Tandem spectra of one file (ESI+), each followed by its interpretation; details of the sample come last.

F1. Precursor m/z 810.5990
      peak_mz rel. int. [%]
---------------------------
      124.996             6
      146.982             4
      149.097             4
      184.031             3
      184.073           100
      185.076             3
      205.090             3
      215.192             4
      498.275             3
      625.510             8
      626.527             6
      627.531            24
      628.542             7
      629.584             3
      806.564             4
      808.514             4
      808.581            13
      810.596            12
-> Likely formula C46H84NO8P ([M+H]+, ion C46H85NO8P+). Class: Glycerophospholipids. It comes off at 9.4 min.
Fragment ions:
- 810.596 precursor
- 627.531 C41H71O4+ loss of C5H14NO4P
- 625.510 C34H74O7P+ loss of C12H11NO
- 184.073 C5H15NO4P+

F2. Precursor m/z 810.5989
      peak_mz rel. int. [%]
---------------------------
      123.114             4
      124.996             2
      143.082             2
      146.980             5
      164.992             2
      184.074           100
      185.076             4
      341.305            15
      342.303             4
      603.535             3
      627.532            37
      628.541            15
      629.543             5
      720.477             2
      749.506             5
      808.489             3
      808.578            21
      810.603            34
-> Likely formula C46H84NO8P ([M+H]+, ion C46H85NO8P+). Class: Glycerophospholipids. It comes off at 10.9 min.
Fragment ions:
- 810.603 precursor
- 627.532 C41H71O4+ loss of C5H14NO4P
- 341.305 C21H41O3+
- 184.074 C5H15NO4P+

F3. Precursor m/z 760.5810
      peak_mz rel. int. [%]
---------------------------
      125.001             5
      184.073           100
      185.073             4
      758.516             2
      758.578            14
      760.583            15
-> PC 34:1, C42H82NO8P, [M+H]+; phosphatidylcholine by its class-specific fragments. It comes off at 6.6 min.
Fragment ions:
- 760.583 precursor
- 184.073 C5H15NO4P+

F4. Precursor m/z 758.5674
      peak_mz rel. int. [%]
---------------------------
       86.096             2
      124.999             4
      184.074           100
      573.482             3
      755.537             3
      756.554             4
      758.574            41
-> Level 3: PC 34:2 | C42H80NO8P | [M+H]+. It comes off at 7.1 min.
Fragment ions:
- 758.574 precursor
- 184.074 C5H15NO4P+
- 124.999 C2H6O4P+

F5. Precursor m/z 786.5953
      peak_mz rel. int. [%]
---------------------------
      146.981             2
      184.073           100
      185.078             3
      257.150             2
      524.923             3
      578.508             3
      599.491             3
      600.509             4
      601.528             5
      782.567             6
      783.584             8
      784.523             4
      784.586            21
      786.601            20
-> The ion is C44H85NO8P+. Class: Glycerophospholipids. It comes off at 8.0 min.
Fragment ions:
- 786.601 precursor
- 601.528 C36H74O4P+ loss of C8H11NO4
- 600.509 C35H71NO4P+ loss of C9H14O4
- 184.073 C5H15NO4P+

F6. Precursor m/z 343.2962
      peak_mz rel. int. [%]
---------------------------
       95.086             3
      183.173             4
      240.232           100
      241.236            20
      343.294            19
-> The ion is C19H39N2O3+. Class: Carboxylic acids and derivatives. It comes off at 3.1 min.
Fragment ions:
- 343.294 precursor
- 240.232 C15H30NO+ loss of C4H9NO2
- 183.173 C12H23O+ loss of C7H16N2O2

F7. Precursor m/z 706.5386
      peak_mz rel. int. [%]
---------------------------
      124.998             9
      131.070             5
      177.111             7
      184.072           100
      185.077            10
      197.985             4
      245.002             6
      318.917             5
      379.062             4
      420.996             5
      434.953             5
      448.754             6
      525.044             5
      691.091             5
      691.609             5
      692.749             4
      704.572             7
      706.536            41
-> Level 3: PC 30:0 | C38H76NO8P | [M+H]+. It comes off at 6.9 min.
Fragment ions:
- 706.536 precursor
- 184.072 C5H15NO4P+
- 131.070 C6H11O3+

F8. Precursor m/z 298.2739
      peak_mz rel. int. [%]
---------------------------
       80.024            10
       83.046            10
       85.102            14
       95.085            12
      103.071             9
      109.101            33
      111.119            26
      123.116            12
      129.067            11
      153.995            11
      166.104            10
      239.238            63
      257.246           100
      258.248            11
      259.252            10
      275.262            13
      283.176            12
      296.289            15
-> The ion is C18H36NO2+. It comes off at 7.8 min.
Fragment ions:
- 257.246 C16H33O2+ loss of C2H3N
- 239.238 C16H31O+ loss of C2H5NO
- 123.116 C9H15+ loss of C9H21NO2
- 109.101 C8H13+ loss of C10H23NO2
- 95.085 C7H11+
- 85.102 C6H13+

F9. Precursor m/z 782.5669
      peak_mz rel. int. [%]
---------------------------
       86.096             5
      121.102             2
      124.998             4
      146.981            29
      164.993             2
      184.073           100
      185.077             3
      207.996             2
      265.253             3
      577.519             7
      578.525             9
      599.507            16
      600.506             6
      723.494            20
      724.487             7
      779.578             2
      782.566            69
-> The ion is C42H82NNaO8P+. Class: Glycerophospholipids. It comes off at 10.8 min.
Fragment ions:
- 782.566 precursor
- 724.487 C38H72NNaO8P+ loss of C4H10
- 723.494 C39H73NaO8P+ loss of C3H9N
- 146.981 C2H5NaO4P+
- 86.096 C5H12N+

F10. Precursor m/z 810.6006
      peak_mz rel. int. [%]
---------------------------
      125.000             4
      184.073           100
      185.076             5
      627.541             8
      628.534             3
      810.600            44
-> phosphatidylcholine; PC 38:4; C46H84NO8P; [M+H]+. It comes off at 10.2 min.
Fragment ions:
- 810.600 precursor
- 184.073 C5H15NO4P+
- 125.000 C2H6O4P+

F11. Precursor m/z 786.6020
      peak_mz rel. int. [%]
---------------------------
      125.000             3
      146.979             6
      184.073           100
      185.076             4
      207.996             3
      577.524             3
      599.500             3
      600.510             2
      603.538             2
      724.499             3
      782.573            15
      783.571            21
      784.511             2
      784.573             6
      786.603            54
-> The ion is C44H85NO8P+. Class: Glycerophospholipids. It comes off at 10.9 min.
Fragment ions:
- 786.603 precursor
- 184.073 C5H15NO4P+

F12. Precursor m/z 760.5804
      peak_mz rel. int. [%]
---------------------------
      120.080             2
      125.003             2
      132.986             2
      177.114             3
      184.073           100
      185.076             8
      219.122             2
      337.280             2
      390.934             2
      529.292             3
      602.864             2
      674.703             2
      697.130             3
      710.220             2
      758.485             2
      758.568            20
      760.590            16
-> phosphatidylcholine; PC 34:1; C42H82NO8P; [M+H]+. It comes off at 5.7 min.
Fragment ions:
- 760.590 precursor
- 184.073 C5H15NO4P+

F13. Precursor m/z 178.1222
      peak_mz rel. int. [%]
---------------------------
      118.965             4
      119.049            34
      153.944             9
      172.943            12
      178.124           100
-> The ion is C11H16NO+. It comes off at 10.4 min.
Fragment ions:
- 178.124 precursor
- 119.049 C8H7O+ loss of C3H9N

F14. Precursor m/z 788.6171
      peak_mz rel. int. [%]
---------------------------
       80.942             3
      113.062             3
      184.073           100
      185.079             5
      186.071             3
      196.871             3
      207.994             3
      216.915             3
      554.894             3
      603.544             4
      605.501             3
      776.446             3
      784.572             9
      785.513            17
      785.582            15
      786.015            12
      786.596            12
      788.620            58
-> PC 36:1, C44H86NO8P, [M+H]+; phosphatidylcholine by its class-specific fragments. It comes off at 14.6 min.
Fragment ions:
- 788.620 precursor
- 184.073 C5H15NO4P+

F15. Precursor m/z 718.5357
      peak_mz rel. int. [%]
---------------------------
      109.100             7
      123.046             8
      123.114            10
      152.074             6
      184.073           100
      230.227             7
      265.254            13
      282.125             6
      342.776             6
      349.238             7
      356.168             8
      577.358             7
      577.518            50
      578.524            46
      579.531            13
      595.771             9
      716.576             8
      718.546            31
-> The ion is C39H77NO8P+. Class: Glycerophospholipids. It comes off at 8.8 min.
Fragment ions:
- 579.531 C37H71O4+ loss of C2H6NO4P
- 578.524 C33H73NO4P+ loss of C6H4O4
- 577.518 C37H69O4+ loss of C2H8NO4P
- 349.238 C21H33O4+
- 265.254 C18H33O+
- 184.073 C5H15NO4P+
- 109.100 C8H13+

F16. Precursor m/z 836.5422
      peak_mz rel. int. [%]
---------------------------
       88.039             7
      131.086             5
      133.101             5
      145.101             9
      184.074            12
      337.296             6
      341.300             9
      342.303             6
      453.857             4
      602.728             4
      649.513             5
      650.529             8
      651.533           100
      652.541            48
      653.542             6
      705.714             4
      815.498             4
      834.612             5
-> Fragments are those of a phosphatidylserine. Mass fits PS 40:6, C46H78NO10P, as [M+H]+. It comes off at 7.1 min.
Fragment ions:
- 652.541 C39H75NO4P+ loss of C7H4O6
- 145.101 C11H13+
- 133.101 C10H13+
- 131.086 C10H11+
- 88.039 C3H6NO2+

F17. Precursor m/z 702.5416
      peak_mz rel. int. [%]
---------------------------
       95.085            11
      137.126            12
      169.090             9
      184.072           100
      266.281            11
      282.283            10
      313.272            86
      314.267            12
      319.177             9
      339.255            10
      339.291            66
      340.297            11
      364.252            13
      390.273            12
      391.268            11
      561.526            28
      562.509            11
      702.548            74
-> The ion is C39H77NO7P+. Class: Glycerophospholipids. It comes off at 9.9 min.
Fragment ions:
- 702.548 precursor
- 561.526 C37H69O3+ loss of C2H8NO4P
- 390.273 C20H41NO4P+
- 314.267 C18H36NO3+
- 313.272 C19H37O3+
- 184.072 C5H15NO4P+
- 95.085 C7H11+

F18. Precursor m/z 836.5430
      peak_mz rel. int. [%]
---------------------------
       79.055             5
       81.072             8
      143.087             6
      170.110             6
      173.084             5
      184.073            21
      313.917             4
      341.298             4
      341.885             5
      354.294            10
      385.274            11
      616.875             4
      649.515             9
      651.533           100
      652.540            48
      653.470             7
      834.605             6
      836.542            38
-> phosphatidylserine; PS 40:6; C46H78NO10P; [M+H]+. It comes off at 7.6 min.
Fragment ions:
- 836.542 precursor
- 652.540 C39H75NO4P+ loss of C7H4O6
- 385.274 C25H37O3+
- 79.055 C6H7+

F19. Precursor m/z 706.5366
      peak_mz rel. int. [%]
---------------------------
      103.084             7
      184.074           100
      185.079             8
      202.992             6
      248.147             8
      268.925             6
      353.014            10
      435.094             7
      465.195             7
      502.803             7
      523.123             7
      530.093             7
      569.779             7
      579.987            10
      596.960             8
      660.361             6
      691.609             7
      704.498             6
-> [M+H]+ of PC 30:0, C38H76NO8P (rule-based lipid annotation). Only the total of carbons and double bonds is known. It comes off at 6.3 min.
Fragment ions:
- 248.147 C11H22NO5+

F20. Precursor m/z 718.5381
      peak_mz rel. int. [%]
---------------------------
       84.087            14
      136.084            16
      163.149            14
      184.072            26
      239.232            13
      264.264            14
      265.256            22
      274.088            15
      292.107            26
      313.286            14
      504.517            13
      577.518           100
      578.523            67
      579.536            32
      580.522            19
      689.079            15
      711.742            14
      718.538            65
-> The ion is C39H77NO8P+. Class: Glycerophospholipids. It comes off at 7.5 min.
Fragment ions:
- 718.538 precursor
- 579.536 C37H71O4+ loss of C2H6NO4P
- 578.523 C33H73NO4P+ loss of C6H4O4
- 577.518 C37H69O4+ loss of C2H8NO4P
- 504.517 C34H66NO+
- 313.286 C23H37+
- 184.072 C5H15NO4P+
- 163.149 C12H19+

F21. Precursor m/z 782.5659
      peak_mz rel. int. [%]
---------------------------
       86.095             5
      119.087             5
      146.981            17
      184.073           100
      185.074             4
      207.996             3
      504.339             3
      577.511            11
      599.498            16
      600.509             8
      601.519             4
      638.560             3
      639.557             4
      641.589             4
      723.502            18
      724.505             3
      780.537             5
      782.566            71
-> The ion is C42H82NNaO8P+. Class: Glycerophospholipids. It comes off at 9.9 min.
Fragment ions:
- 782.566 precursor
- 146.981 C2H5NaO4P+

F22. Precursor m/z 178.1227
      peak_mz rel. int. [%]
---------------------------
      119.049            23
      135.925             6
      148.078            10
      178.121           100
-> The ion is C11H16NO+. It comes off at 8.8 min.
Fragment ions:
- 178.121 precursor
- 119.049 C8H7O+ loss of C3H9N

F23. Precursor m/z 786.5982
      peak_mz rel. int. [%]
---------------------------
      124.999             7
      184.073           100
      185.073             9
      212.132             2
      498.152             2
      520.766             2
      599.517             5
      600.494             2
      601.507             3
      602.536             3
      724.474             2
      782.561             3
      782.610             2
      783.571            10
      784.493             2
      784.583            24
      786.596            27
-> phosphatidylcholine; PC 36:2; C44H84NO8P; [M+H]+. It comes off at 8.4 min.
Fragment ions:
- 786.596 precursor
- 599.517 C36H72O4P+ loss of C8H13NO4
- 184.073 C5H15NO4P+
- 124.999 C2H6O4P+

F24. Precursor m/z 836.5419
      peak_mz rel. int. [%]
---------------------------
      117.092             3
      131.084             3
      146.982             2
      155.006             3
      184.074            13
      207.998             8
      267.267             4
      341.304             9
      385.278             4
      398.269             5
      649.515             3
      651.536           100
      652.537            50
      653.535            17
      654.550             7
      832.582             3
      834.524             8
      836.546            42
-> Likely formula C46H78NO10P ([M+H]+, ion C46H79NO10P+). Class: Glycerophospholipids. It comes off at 11.9 min.
Fragment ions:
- 836.546 precursor
- 341.304 C21H41O3+
- 267.267 C18H35O+

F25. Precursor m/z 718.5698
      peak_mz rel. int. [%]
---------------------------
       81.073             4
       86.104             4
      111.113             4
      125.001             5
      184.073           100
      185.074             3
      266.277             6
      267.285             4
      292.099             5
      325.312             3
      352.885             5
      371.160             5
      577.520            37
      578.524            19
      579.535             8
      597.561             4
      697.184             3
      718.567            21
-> ether phosphatidylcholine; PC O-32:1; C40H80NO7P; [M+H]+. It comes off at 9.4 min.
Fragment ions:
- 718.567 precursor
- 579.535 C37H71O4+ loss of C3H10NO3P
- 578.524 C33H73NO4P+ loss of C7H8O3
- 577.520 C37H69O4+ loss of C3H12NO3P
- 184.073 C5H15NO4P+
- 125.001 C2H6O4P+

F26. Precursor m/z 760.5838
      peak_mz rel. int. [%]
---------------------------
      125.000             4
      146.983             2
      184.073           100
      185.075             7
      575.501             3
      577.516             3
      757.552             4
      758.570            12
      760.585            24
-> Likely formula C42H82NO8P ([M+H]+, ion C42H83NO8P+). Class: Glycerophospholipids. It comes off at 9.7 min.
Fragment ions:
- 760.585 precursor
- 184.073 C5H15NO4P+

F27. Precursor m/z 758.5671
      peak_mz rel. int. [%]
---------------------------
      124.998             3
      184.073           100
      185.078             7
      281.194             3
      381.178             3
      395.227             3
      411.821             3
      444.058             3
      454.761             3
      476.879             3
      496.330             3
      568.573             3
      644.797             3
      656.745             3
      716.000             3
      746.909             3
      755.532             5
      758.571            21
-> [M+H]+ of PC 34:2, C42H80NO8P (rule-based lipid annotation). It comes off at 5.8 min.
Fragment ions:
- 758.571 precursor
- 184.073 C5H15NO4P+

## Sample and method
Instrument: maXis
Sample: run type: blank
Study: CalTech murine model autism study
